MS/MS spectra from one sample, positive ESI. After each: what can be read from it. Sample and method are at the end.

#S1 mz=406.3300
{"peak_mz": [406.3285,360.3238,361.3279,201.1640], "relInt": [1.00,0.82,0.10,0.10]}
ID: Unassigned. Retention time: 502 s.

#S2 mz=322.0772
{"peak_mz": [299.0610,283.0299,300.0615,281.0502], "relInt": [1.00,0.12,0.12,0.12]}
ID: Unknown. Retention time: 504 s.

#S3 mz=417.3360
{"peak_mz": [273.2207,255.2103,417.3372,147.1167,69.0701,161.1319,159.1167,173.1330,256.2140,274.2251], "relInt": [1.00,0.86,0.20,0.19,0.16,0.16,0.10,0.08,0.05,0.05], "ann": ["C19H29O+","C19H27+","precursor","C11H15+","C5H9+","C12H17+","C12H15+","C13H17+","",""]}
ID: [M+H]+, C27H44O3, CC1CCC2(OC1)OC1CC3C4CCC5CC(O)CCC5(C)C4CCC3(C)C1C2C, Tigogenin [level 2]. Retention time: 506 s.

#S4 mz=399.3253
{"peak_mz": [255.2103,69.0702,399.3251,121.1010,285.2576,381.3177,95.0858,217.1962,107.0856,135.1176,181.1227,161.1325,97.0651,73.0653,133.1017,159.1173,145.1012,109.1013,81.0701,149.1328,119.0856,256.2156,147.1173,173.1335,105.0696,203.1791,55.0547,199.0736,93.0700,248.2722,78.8847], "relInt": [1.00,0.50,0.42,0.27,0.27,0.21,0.18,0.17,0.17,0.14,0.09,0.09,0.08,0.08,0.07,0.07,0.07,0.06,0.06,0.06,0.06,0.06,0.06,0.05,0.05,0.05,0.05,0.04,0.04,0.04,0.04], "ann": ["C19H27+","C5H9+","precursor","C9H13+","C21H33+","","C7H11+","","C8H11+","C10H15+","C11H17O2+","C12H17+","C6H9O+","C4H9O+","C10H13+","C12H15+","C11H13+","C8H13+","C6H9+","C11H17+","C9H11+","","C11H15+","","C8H9+","C15H23+","C4H7+","","C7H9+","",""]}
ID: Likely formula C27H42O2 ([M+H]+, ion C27H43O2+). Likely class: Prenol lipids. Retention time: 507 s.
Possible structures (probability): 30% CC1CCC2(OC1)OC1C=C3C4CCC5CCCCC5(C)C4CCC3(C)C1C2C as [M+H]+ | 20% Tigogenin, CC1CCC2(OC1)OC1CC3C4CCC5CC(O)CCC5(C)C4CCC3(C)C1C2C as [M+H-H2O]+ | 3% CC1C2C(CC3C4CC=C5CCCCC5(C)C4CCC32C)OC12CCC(C)(C)O2 as [M+H]+ | 47% not listed

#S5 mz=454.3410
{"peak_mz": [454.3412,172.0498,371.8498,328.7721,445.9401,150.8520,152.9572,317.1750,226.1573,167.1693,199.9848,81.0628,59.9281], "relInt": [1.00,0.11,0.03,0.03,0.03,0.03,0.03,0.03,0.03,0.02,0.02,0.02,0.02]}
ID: Not annotated. Retention time: 509 s.

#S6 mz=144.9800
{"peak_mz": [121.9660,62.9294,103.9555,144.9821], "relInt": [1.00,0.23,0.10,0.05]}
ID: Unknown. Retention time: 525 s.

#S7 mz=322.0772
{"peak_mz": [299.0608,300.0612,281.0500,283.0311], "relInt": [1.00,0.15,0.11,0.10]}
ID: Unknown. Retention time: 540 s.

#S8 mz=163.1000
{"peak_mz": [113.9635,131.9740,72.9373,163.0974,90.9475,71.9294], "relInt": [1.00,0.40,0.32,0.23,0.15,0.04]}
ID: Not annotated. Retention time: 544 s.

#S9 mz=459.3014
{"peak_mz": [347.1765,291.1136,235.0514,57.0703,403.2406,348.1813,292.1178], "relInt": [1.00,0.66,0.65,0.20,0.11,0.07,0.04], "ann": ["C20H28O3P+","C16H20O3P+","C12H12O3P+","C4H9+","C24H36O3P+","",""]}
ID: Likely formula C28H43O3P ([M+H]+, ion C28H44O3P+). Retention time: 547 s.
Possible structures for C28H43O3P [M+H]+ (probability): 49% bis(2,4-ditert-butylphenyl) hydrogen phosphite, CC(C)(C)c1ccc(OP(O)Oc2ccc(C(C)(C)C)cc2C(C)(C)C)c(C(C)(C)C)c1 | 3% bis(3,5-ditert-butylphenyl) hydrogen phosphite, CC(C)(C)c1cc(OP(O)Oc2cc(C(C)(C)C)cc(C(C)(C)C)c2)cc(C(C)(C)C)c1 | 3% bis(3,4-ditert-butylphenyl) hydrogen phosphite, CC(C)(C)c1ccc(OP(O)Oc2ccc(C(C)(C)C)c(C(C)(C)C)c2)cc1C(C)(C)C | 45% not listed

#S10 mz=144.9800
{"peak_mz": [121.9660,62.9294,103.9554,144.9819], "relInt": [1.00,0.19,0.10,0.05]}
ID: No annotation. Retention time: 555 s.

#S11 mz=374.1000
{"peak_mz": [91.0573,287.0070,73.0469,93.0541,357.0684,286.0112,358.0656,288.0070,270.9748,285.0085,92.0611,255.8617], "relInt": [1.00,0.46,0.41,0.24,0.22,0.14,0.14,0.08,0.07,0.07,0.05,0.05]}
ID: No confident match or formula. Retention time: 567 s.

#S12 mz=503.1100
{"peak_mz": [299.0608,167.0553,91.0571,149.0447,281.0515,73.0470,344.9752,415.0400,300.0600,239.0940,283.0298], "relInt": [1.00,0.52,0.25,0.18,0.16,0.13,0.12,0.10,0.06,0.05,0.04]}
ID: Unassigned. Retention time: 575 s.

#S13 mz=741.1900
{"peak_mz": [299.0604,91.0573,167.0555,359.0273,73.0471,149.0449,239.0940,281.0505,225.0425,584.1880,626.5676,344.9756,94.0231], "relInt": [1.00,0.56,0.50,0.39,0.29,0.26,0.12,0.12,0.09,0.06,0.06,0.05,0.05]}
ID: Unassigned. Retention time: 575 s.

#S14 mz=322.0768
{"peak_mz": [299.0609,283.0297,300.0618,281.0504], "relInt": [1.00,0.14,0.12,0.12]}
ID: Unknown. Retention time: 575 s.

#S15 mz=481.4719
{"peak_mz": [226.2165,282.2781,225.2318,281.2945,299.3047,243.2441,91.9099,137.0911], "relInt": [1.00,0.66,0.25,0.22,0.10,0.08,0.06,0.05], "ann": ["C14H28NO+","C18H36NO+","C14H29N2+","C18H37N2+","C18H39N2O+","","",""]}
ID: Likely formula C30H60N2O2 ([M+H]+, ion C30H61N2O2+). Retention time: 586 s.
Possible structures for C30H60N2O2 [M+H]+ (probability): 18% CCCCCCCCCCCCCCCC(=O)NCCNC(=O)CCCCCCCCCCC (in silico) | 82% not listed

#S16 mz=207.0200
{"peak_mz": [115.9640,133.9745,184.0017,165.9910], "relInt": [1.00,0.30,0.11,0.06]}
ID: Not annotated. Retention time: 596 s.

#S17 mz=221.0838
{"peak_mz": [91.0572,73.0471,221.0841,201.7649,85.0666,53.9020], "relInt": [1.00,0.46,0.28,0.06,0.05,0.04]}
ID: Unknown. Retention time: 702 s.

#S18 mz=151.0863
{"peak_mz": [151.0865,68.0497,123.0914,110.0713,109.0758,110.0600,135.0550,70.0289,88.0042,133.0755,124.0868,89.0596,83.0604,141.0655,97.0093,111.0551,82.0652,134.0710,124.0762,110.0838,142.0611,134.0602,69.0449,125.0710,96.0810,137.1109,124.0501,70.0651,66.0185,65.9570,84.0439,66.0826], "relInt": [1.00,0.17,0.14,0.12,0.12,0.10,0.06,0.05,0.05,0.05,0.05,0.04,0.04,0.04,0.04,0.04,0.02,0.02,0.02,0.02,0.02,0.01,0.01,0.01,0.01,0.01,0.01,0.01,0.01,0.01,0.01,0.01], "ann": ["precursor","C4H6N+","C7H11N2+","","C6H9N2+","C6H8NO+","C7H7N2O+","C3H4NO+","","C8H9N2+","","","C4H7N2+","","","C5H7N2O+","C5H8N+","","C7H10NO+","","","C8H8NO+","C3H5N2+","C6H9N2O+","C6H10N+","","","C4H8N+","","","C4H6NO+",""]}
ID: Ion formula C8H11N2O+; adduct and structure open. Retention time: 703 s.

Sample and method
Organism or sample type: Mus musculus
Acquired on: Q Exactive
Run details: time: post stress; treatment: MV; sleep: sleep deprivation; material: stool; strain: C57BL/6N; extract: methanol-water (1:1); method: C18 reverse phase, positive mode, Q Exactive; latitude and longitude as deposited: 42.06 N, 87.67 W
Title: ONR Primary - Stool
